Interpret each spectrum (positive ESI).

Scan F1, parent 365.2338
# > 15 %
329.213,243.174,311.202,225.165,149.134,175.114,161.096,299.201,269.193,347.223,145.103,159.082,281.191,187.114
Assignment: Ion formula C21H33O5+; adduct and structure open. Class: Steroids and steroid derivatives. Retention time: 241 s.
Annotated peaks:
  m/z 145.103 C11H13+
  m/z 149.134 C11H17+
  m/z 159.082 C11H11O+
  m/z 161.096 C11H13O+
  m/z 187.114 C13H15O+
  m/z 243.174 C17H23O+
  m/z 269.193 C19H25O+
  m/z 281.191 C20H25O+
  m/z 299.201 C20H27O2+
  m/z 311.202 C21H27O2+
  m/z 329.213 C21H29O3+
  m/z 347.223 C21H31O4+

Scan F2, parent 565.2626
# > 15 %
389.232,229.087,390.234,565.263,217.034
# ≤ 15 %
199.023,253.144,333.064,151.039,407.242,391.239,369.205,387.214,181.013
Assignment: C27H42NaO11+; most likely C27H42O11 as [M+Na]+. No structure assigned. Retention time: 233 s.
Chance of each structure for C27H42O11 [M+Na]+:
  Cortolone-3-glucuronide, CC12CC(OC3OC(C(=O)O)C(O)C(O)C3O)CCC1CCC1C2C(=O)CC2(C)C1CCC2(O)C(O)CO 0.21
  CC12CCC(O)CC1CCC1C2C(O)CC2(C)C1CCC2(O)C(=O)COC1OC(C(=O)O)C(O)C(O)C1O 0.11
  CC12CCC(OC3OC(C(=O)O)C(O)C(O)C3O)CC1CCC1C2C(O)CC2(C)C1CCC2(O)C(=O)CO 0.08
  CC12CC(=O)C(OC3OC(C(=O)O)C(O)C(O)C3O)CC1CCC1C2C(O)CC2(C)C1CCC2(O)CCO 0.05
  not listed 0.55
Annotated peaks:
  m/z 151.039 C8H7O3+
  m/z 199.023 C6H8NaO6+
  m/z 217.034 C6H10NaO7+
  m/z 229.087 C14H13O3+
  m/z 389.232 C21H34NaO5+
  m/z 407.242 C21H36NaO6+
  m/z 565.263 C27H42NaO11+ (precursor)

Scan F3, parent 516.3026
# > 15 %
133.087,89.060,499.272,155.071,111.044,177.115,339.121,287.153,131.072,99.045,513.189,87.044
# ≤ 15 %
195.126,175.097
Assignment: C22H46NO12+; most likely C22H42O12 as [M+NH4]+. No structure assigned. Retention time: 186 s.
Chance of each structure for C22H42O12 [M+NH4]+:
  OCCOCCOCCOCCOC1COC2C(OCCOCCOCCOCCO)COC12 0.35
  O=C(CCCCC(=O)OCCOCCOCCOCCO)OCCOCCOCCOCCO 0.16
  not listed 0.49
Annotated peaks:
  m/z 87.044 C4H7O2+
  m/z 89.060 C4H9O2+
  m/z 99.045 C5H7O2+
  m/z 111.044 C6H7O2+
  m/z 131.072 C6H11O3+
  m/z 133.087 C6H13O3+
  m/z 155.071 C8H11O3+
  m/z 175.097 C8H15O4+
  m/z 195.126 C11H17NO2+•

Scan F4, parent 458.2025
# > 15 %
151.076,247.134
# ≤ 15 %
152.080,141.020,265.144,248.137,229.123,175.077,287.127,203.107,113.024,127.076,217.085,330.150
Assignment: C21H32NO10+; most likely C21H28O10 as [M+NH4]+. No structure assigned. Retention time: 226 s.
Chance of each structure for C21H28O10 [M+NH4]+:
  gamma-CEHC glucuronide, Cc1c(OC2OC(C(=O)O)C(O)C(O)C2O)cc2c(c1C)OC(C)(CCC(=O)O)CC2 0.45
  not listed 0.55
Annotated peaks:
  m/z 141.020 C6H5O4+
  m/z 151.076 C9H11O2+
  m/z 229.123 C15H17O2+
  m/z 247.134 C15H19O3+
  m/z 265.144 C15H21O4+

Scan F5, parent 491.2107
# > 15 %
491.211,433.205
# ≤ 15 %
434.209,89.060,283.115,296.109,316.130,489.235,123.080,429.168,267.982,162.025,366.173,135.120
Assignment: Unassigned. Retention time: 181 s.

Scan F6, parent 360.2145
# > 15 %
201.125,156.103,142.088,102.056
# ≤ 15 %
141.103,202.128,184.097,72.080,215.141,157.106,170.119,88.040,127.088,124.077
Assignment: C16H30N3O6+; most likely C16H29N3O6 as [M+H]+. No structure assigned. Retention time: 179 s.
Annotated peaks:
  m/z 72.080 C4H10N+
  m/z 88.040 C3H6NO2+
  m/z 102.056 C4H8NO2+
  m/z 141.103 C7H13N2O+
  m/z 142.088 C7H12NO2+
  m/z 156.103 C8H14NO2+
  m/z 170.119 C9H16NO2+
  m/z 184.097 C9H14NO3+
  m/z 201.125 C9H17N2O3+
  m/z 215.141 C10H19N2O3+

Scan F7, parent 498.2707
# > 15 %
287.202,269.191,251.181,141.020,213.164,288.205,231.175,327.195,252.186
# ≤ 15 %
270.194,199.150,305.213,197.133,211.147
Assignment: C25H40NO9+; most likely C25H36O9 as [M+NH4]+. No structure assigned. Retention time: 258 s.
Chance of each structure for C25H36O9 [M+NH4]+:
  11-Oxo-androsterone glucuronide, CC12CC(=O)C3C(CCC4CC(OC5OC(C(=O)O)C(O)C(O)C5O)CCC43C)C1CCC2=O 0.10
  not listed 0.90
Annotated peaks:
  m/z 141.020 C6H5O4+
  m/z 197.133 C15H17+
  m/z 199.150 C15H19+
  m/z 213.164 C16H21+
  m/z 231.175 C16H23O+
  m/z 251.181 C19H23+
  m/z 269.191 C19H25O+
  m/z 287.202 C19H27O2+
  m/z 305.213 C19H29O3+

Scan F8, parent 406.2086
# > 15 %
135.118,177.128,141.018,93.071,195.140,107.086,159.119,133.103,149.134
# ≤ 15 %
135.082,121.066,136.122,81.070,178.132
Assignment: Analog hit: 2-[2-[(Z)-pent-2-enyl]-3-[3,4,5-trihydroxy-6-(hydroxymethyl)oxan-2-yl]oxycyclopentyl]acetic acid | CCC=CCC1C(CC(=O)O)CCC1OC1OC(CO)C(O)C(O)C1O | [M+NH4]+ | delta +13.9793 | +O -H2. So [M+NH4]+ of C18H28O9. The link is tentative. Retention time: 234 s.
Annotated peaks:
  m/z 81.070 C6H9+
  m/z 93.071 C7H9+
  m/z 107.086 C8H11+
  m/z 121.066 C8H9O+
  m/z 133.103 C10H13+
  m/z 135.082 C9H11O+
  m/z 135.118 C10H15+
  m/z 141.018 C6H5O4+
  m/z 149.134 C11H17+
  m/z 159.119 C12H15+
  m/z 177.128 C12H17O+
  m/z 195.140 C12H19O2+

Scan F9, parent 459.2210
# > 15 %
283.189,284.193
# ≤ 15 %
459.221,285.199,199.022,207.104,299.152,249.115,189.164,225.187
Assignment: C20H36NaO10+; most likely C20H36O10 as [M+Na]+. No structure assigned. Retention time: 271 s.
Annotated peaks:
  m/z 283.189 C14H28NaO4+
  m/z 459.221 C20H36NaO10+ (precursor)

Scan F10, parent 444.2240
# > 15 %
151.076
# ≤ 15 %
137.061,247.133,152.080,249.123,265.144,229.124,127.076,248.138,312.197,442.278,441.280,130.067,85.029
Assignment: C21H34NO9+; most likely C21H30O9 as [M+NH4]+. No structure assigned. Retention time: 223 s.
Chance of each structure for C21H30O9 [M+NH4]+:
  gamma-CEHC Glc, Cc1c(OC2OC(CO)C(O)C(O)C2O)cc2c(c1C)OC(C)(CCC(=O)O)CC2 0.37
  not listed 0.63
Annotated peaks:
  m/z 127.076 C7H11O2+
  m/z 137.061 C8H9O2+
  m/z 151.076 C9H11O2+
  m/z 229.124 C15H17O2+
  m/z 247.133 C15H19O3+
  m/z 265.144 C15H21O4+

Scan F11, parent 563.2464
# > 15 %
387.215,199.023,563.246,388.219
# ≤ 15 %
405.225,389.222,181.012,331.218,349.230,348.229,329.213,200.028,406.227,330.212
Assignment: C27H40NaO11+; most likely C27H40O11 as [M+Na]+. No structure assigned. Retention time: 247 s.
Chance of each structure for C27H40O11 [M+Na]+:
  Tetrahydroaldosterone-3-glucuronide, CC12CCC(OC3OC(C(=O)O)C(O)C(O)C3O)CC1CCC1C2C2CC3(C(O)O2)C(C(=O)CO)CCC13 0.17
  CC12CCC(O)CC1CCC1C2C(=O)CC2(C)C1CCC2(O)C(=O)COC1OC(C(=O)O)C(O)C(O)C1O 0.12
  not listed 0.71
Annotated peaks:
  m/z 199.023 C6H8NaO6+
  m/z 387.215 C21H32NaO5+
  m/z 405.225 C21H34NaO6+
  m/z 563.246 C27H40NaO11+ (precursor)

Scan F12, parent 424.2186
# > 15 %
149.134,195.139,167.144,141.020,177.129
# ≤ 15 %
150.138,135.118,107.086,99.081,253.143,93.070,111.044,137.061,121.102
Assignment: C18H34NO10+; most likely C18H30O10 as [M+NH4]+. No structure assigned. Retention time: 219 s.
Annotated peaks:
  m/z 93.070 C7H9+
  m/z 99.081 C6H11O+
  m/z 107.086 C8H11+
  m/z 111.044 C6H7O2+
  m/z 121.102 C9H13+
  m/z 135.118 C10H15+
  m/z 137.061 C8H9O2+
  m/z 141.020 C6H5O4+
  m/z 149.134 C11H17+
  m/z 167.144 C11H19O+
  m/z 177.129 C12H17O+
  m/z 195.139 C12H19O2+

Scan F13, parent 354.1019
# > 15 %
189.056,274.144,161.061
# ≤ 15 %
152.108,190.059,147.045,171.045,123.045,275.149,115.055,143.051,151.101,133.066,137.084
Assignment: C16H20NO6S+; most likely C16H19NO6S as [M+H]+. No structure assigned. Retention time: 245 s.
Chance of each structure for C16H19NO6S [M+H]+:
  O=C(C=CC=Cc1ccc(O)c(OS(=O)(=O)O)c1)N1CCCCC1 (in silico) 0.08
  O=C(C=CC=Cc1ccc(OS(=O)(=O)O)c(O)c1)N1CCCCC1 (in silico) 0.07
  not listed 0.85
Annotated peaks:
  m/z 115.055 C9H7+
  m/z 123.045 C7H7O2+
  m/z 133.066 C9H9O+
  m/z 147.045 C9H7O2+
  m/z 152.108 C9H14NO+
  m/z 161.061 C10H9O2+
  m/z 171.045 C11H7O2+
  m/z 189.056 C11H9O3+
  m/z 274.144 C16H20NO3+

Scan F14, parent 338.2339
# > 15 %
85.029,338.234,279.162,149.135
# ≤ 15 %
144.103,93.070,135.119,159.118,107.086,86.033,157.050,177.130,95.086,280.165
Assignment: Lipid: CAR 12:3 (C19H31NO4, [M+H]+). The chain is known only by its carbons and double bonds. Retention time: 273 s.
Annotated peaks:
  m/z 85.029 C4H5O2+
  m/z 93.070 C7H9+
  m/z 95.086 C7H11+
  m/z 107.086 C8H11+
  m/z 135.119 C10H15+
  m/z 144.103 C7H14NO2+
  m/z 157.050 C7H9O4+
  m/z 159.118 C12H15+
  m/z 279.162 C16H23O4+
  m/z 338.234 C19H32NO4+ (precursor)

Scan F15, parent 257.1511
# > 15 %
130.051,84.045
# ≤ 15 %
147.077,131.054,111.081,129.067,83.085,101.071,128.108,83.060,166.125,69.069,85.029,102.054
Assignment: C12H21N2O4+; most likely C12H20N2O4 as [M+H]+. No structure assigned. Retention time: 182 s.
Chance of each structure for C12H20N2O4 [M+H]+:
  N(2)-[(2E)-3-methylhex-2-enoyl]-glutamine, CCCC(C)=CC(=O)NC(CCC(N)=O)C(=O)O 0.17
  5-amino-2-(hept-2-enoylamino)-5-oxopentanoic acid, CCCCC=CC(=O)NC(CCC(N)=O)C(=O)O (in silico) 0.06
  not listed 0.77
Annotated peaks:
  m/z 83.060 C4H7N2+
  m/z 83.085 C6H11+
  m/z 84.045 C4H6NO+
  m/z 101.071 C4H9N2O+
  m/z 111.081 C7H11O+
  m/z 128.108 C7H14NO+
  m/z 129.067 C5H9N2O2+
  m/z 130.051 C5H8NO3+
  m/z 147.077 C5H11N2O3+

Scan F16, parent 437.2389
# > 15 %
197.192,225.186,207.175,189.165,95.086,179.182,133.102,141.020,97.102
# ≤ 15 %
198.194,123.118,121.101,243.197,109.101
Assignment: C20H37O10+; most likely C20H36O10 as [M+H]+. No structure assigned. Class: Fatty Acyls. Retention time: 272 s.
Annotated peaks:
  m/z 95.086 C7H11+
  m/z 97.102 C7H13+
  m/z 121.101 C9H13+
  m/z 123.118 C9H15+
  m/z 133.102 C10H13+
  m/z 141.020 C6H5O4+
  m/z 179.182 C13H23+
  m/z 189.165 C14H21+
  m/z 197.192 C13H25O+
  m/z 207.175 C14H23O+
  m/z 225.186 C14H25O2+
  m/z 243.197 C14H27O3+

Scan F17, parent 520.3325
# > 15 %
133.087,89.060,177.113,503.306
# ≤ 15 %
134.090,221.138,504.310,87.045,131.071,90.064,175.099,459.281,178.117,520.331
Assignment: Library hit: undecaethylene glycol; C22H46O12; [M+NH4]+; C(COCCOCCOCCOCCOCCOCCO)OCCOCCOCCOCCO. Retention time: 193 s.
Annotated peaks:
  m/z 87.045 C4H7O2+
  m/z 89.060 C4H9O2+ (*CCOCCO)
  m/z 131.071 C6H11O3+
  m/z 133.087 C6H13O3+ (*CCOCCOCCO)
  m/z 177.113 C8H17O4+ (*CCOCCOCCOCCO)
  m/z 520.331 C22H50NO12+ (precursor)

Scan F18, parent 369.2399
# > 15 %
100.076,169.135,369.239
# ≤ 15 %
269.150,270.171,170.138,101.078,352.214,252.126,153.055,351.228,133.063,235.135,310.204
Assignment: Best ion formula, uncertain: C19H33N2O5+. Retention time: 193 s.
Annotated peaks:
  m/z 100.076 C5H10NO+
  m/z 169.135 C9H17N2O+
  m/z 269.150 C13H21N2O4+
  m/z 270.171 C14H24NO4+
  m/z 352.214 C19H30NO5+
  m/z 369.239 C19H33N2O5+ (precursor)

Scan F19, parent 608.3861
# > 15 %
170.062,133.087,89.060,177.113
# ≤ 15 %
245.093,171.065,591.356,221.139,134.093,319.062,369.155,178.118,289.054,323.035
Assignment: Ion formula C26H58NO14+; adduct and structure open. Class: Organooxygen compounds. Retention time: 205 s.
Annotated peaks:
  m/z 89.060 C4H9O2+
  m/z 133.087 C6H13O3+
  m/z 170.062 C11H8NO+
  m/z 177.113 C8H17O4+
  m/z 221.139 C10H21O5+

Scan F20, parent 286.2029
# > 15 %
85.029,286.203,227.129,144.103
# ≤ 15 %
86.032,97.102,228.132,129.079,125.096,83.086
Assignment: Ion formula C15H28NO4+; adduct and structure open. Retention time: 221 s.
Annotated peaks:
  m/z 85.029 C4H5O2+
  m/z 144.103 C7H14NO2+
  m/z 227.129 C12H19O4+
  m/z 286.203 C15H28NO4+ (precursor)

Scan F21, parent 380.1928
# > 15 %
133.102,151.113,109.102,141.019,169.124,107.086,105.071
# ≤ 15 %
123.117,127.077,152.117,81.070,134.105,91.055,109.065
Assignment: C16H30NO9+; most likely C16H26O9 as [M+NH4]+. No structure assigned. Retention time: 208 s.
Annotated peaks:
  m/z 81.070 C6H9+
  m/z 91.055 C7H7+
  m/z 105.071 C8H9+
  m/z 107.086 C8H11+
  m/z 109.065 C7H9O+
  m/z 109.102 C8H13+
  m/z 123.117 C9H15+
  m/z 127.077 C7H11O2+
  m/z 133.102 C10H13+
  m/z 141.019 C6H5O4+
  m/z 151.113 C10H15O+
  m/z 169.124 C10H17O2+

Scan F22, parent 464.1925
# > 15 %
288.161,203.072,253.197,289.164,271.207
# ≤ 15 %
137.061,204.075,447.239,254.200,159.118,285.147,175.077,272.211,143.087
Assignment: C23H30NO9+; most likely C23H29NO9 as [M+H]+. No structure assigned. Retention time: 249 s.
Chance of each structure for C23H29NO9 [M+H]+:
  COc1cc(C=CC=CC(=O)N2CCCCC2)ccc1OC1OC(C(=O)O)C(O)C(O)C1O (in silico) 0.20
  not listed 0.80
Annotated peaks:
  m/z 137.061 C8H9O2+
  m/z 159.118 C12H15+
  m/z 175.077 C11H11O2+
  m/z 203.072 C12H11O3+
  m/z 253.197 C19H25+
  m/z 271.207 C19H27O+
  m/z 288.161 C17H22NO3+

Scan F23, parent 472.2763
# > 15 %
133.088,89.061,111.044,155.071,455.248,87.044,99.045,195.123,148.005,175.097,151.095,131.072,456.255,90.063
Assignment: Ion formula C20H42NO11+; adduct and structure open. Retention time: 179 s.
Annotated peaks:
  m/z 87.044 C4H7O2+
  m/z 89.061 C4H9O2+
  m/z 99.045 C5H7O2+
  m/z 111.044 C6H7O2+
  m/z 131.072 C6H11O3+
  m/z 133.088 C6H13O3+
  m/z 155.071 C8H11O3+
  m/z 175.097 C8H15O4+
  m/z 195.123 C8H19O5+
  m/z 455.248 C20H39O11+

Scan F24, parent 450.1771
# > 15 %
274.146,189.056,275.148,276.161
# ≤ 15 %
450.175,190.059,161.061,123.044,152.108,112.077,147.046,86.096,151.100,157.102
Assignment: C22H28NO9+; most likely C22H27NO9 as [M+H]+. No structure assigned. Retention time: 227 s.
Chance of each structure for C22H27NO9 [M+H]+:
  O=C(O)C1OC(Oc2cc(C=CC=CC(=O)N3CCCCC3)ccc2O)C(O)C(O)C1O 0.17
  O=C(O)C1OC(Oc2ccc(C=CC=CC(=O)N3CCCCC3)cc2O)C(O)C(O)C1O (in silico) 0.06
  not listed 0.77
Annotated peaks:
  m/z 123.044 C7H7O2+
  m/z 152.108 C9H14NO+
  m/z 161.061 C10H9O2+
  m/z 189.056 C11H9O3+
  m/z 274.146 C16H20NO3+
  m/z 276.161 C16H22NO3+
  m/z 450.175 C22H28NO9+ (precursor)

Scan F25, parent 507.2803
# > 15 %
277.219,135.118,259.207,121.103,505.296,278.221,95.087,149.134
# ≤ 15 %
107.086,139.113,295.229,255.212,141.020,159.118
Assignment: C24H43O11+; most likely C24H42O11 as [M+H]+. No structure assigned. Retention time: 242 s.
Annotated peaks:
  m/z 95.087 C7H11+
  m/z 107.086 C8H11+
  m/z 121.103 C9H13+
  m/z 135.118 C10H15+
  m/z 139.113 C9H15O+
  m/z 141.020 C6H5O4+
  m/z 149.134 C11H17+
  m/z 159.118 C12H15+
  m/z 255.212 C19H27+
  m/z 259.207 C18H27O+
  m/z 277.219 C18H29O2+
  m/z 295.229 C18H31O3+

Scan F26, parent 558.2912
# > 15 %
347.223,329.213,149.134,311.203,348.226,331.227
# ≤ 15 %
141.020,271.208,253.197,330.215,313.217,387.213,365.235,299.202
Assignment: C27H44NO11+; most likely C27H40O11 as [M+NH4]+. No structure assigned. Class: Steroids and steroid derivatives. Retention time: 241 s.
Chance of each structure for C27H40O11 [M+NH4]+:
  CC12CCC(OC3OC(C(=O)O)C(O)C(O)C3O)CC1CCC1C2C(=O)CC2(C)C1CCC2(O)C(=O)CO 0.19
  CC12CCC(O)CC1CCC1C2C(=O)CC2(C)C1CCC2(O)C(=O)COC1OC(C(=O)O)C(O)C(O)C1O 0.19
  Tetrahydroaldosterone-3-glucuronide, CC12CCC(OC3OC(C(=O)O)C(O)C(O)C3O)CC1CCC1C2C2CC3(C(O)O2)C(C(=O)CO)CCC13 0.03
  not listed 0.59
Annotated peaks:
  m/z 141.020 C6H5O4+
  m/z 149.134 C11H17+
  m/z 253.197 C19H25+
  m/z 271.208 C19H27O+
  m/z 299.202 C20H27O2+
  m/z 313.217 C21H29O2+
  m/z 329.213 C21H29O3+
  m/z 331.227 C21H31O3+
  m/z 347.223 C21H31O4+
  m/z 365.235 C21H33O5+

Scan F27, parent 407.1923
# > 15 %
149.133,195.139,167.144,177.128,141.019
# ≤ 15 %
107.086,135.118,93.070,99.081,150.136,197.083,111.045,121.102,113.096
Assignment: C18H31O10+; most likely C18H30O10 as [M+H]+. No structure assigned. Retention time: 218 s.
Annotated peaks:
  m/z 93.070 C7H9+
  m/z 99.081 C6H11O+
  m/z 107.086 C8H11+
  m/z 111.045 C6H7O2+
  m/z 113.096 C7H13O+
  m/z 121.102 C9H13+
  m/z 135.118 C10H15+
  m/z 141.019 C6H5O4+
  m/z 149.133 C11H17+
  m/z 167.144 C11H19O+
  m/z 177.128 C12H17O+
  m/z 195.139 C12H19O2+
  m/z 197.083 C10H13O4+

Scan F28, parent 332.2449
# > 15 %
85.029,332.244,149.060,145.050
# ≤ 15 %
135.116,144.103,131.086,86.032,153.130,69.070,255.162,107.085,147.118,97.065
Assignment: Lipid: CAR 10:0;O (C17H33NO5, [M+H]+). Only the carbons, unsaturation and extra oxygens of the chain are known. Retention time: 252 s.
Annotated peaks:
  m/z 69.070 C5H9+
  m/z 85.029 C4H5O2+
  m/z 97.065 C6H9O+
  m/z 131.086 C10H11+
  m/z 144.103 C7H14NO2+
  m/z 145.050 C6H9O4+
  m/z 147.118 C11H15+
  m/z 149.060 C9H9O2+
  m/z 255.162 C14H23O4+
  m/z 332.244 C17H34NO5+ (precursor)

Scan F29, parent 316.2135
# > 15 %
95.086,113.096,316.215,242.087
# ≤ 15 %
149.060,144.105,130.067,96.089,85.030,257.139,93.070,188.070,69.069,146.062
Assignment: Ion formula C16H30NO5+; adduct and structure open. Retention time: 204 s.
Annotated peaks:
  m/z 93.070 C7H9+
  m/z 95.086 C7H11+
  m/z 113.096 C7H13O+
  m/z 130.067 C9H8N+
  m/z 149.060 C9H9O2+
  m/z 257.139 C13H21O5+
  m/z 316.215 C16H30NO5+ (precursor)

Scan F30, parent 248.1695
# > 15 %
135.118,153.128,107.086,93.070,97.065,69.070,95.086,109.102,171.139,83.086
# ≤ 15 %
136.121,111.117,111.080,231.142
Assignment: Ion formula C12H26NO2S+; adduct and structure open. Another ion of the same compound would help confirm this. Retention time: 263 s.
Annotated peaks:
  m/z 69.070 C5H9+
  m/z 83.086 C6H11+
  m/z 93.070 C7H9+
  m/z 95.086 C7H11+
  m/z 97.065 C6H9O+
  m/z 107.086 C8H11+
  m/z 109.102 C8H13+
  m/z 111.080 C7H11O+
  m/z 111.117 C8H15+
  m/z 135.118 C10H15+
  m/z 153.128 C10H17O+
  m/z 171.139 C10H19O2+
  m/z 231.142 C12H23O2S+

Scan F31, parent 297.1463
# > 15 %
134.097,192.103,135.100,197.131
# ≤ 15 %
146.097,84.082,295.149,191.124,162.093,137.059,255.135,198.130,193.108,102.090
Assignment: C14H21N2O5+; most likely C14H20N2O5 as [M+H]+. No structure assigned. Class: Carboxylic acids and derivatives. Retention time: 186 s.
Chance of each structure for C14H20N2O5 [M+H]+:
  CC(=O)NC(CCCCn1cccc1C(=O)CO)C(=O)O (in silico) 0.11
  CC(=O)NC(CCCCn1c(C=O)ccc1CO)C(=O)O (in silico) 0.03
  not listed 0.86
Annotated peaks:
  m/z 84.082 C5H10N+
  m/z 134.097 C9H12N+
  m/z 146.097 C10H12N+
  m/z 162.093 C10H12NO+
  m/z 192.103 C11H14NO2+
  m/z 197.131 C10H17N2O2+
  m/z 255.135 C12H19N2O4+

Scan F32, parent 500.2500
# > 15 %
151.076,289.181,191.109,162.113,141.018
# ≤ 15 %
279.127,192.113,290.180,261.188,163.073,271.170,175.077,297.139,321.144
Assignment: Ion formula C24H38NO10+; adduct and structure open. Retention time: 275 s.
Annotated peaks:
  m/z 141.018 C6H5O4+
  m/z 151.076 C9H11O2+
  m/z 162.113 C7H16NO3+
  m/z 175.077 C11H11O2+
  m/z 191.109 C12H15O2+
  m/z 261.188 C17H25O2+
  m/z 271.170 C18H23O2+
  m/z 289.181 C18H25O3+

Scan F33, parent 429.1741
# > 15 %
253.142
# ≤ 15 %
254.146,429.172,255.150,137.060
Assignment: Ion formula C18H30NaO10+; adduct and structure open. Retention time: 217 s.
Annotated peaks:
  m/z 253.142 C12H22NaO4+
  m/z 429.172 C18H30NaO10+ (precursor)

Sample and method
Species: Homo sapiens
MS platform: maXis
Sample: clinical group: pregnant; method: C18 RP-UHPLC, positive, Bruker maXis Impact; treatment: before probiotic supplement; material: urine
Study: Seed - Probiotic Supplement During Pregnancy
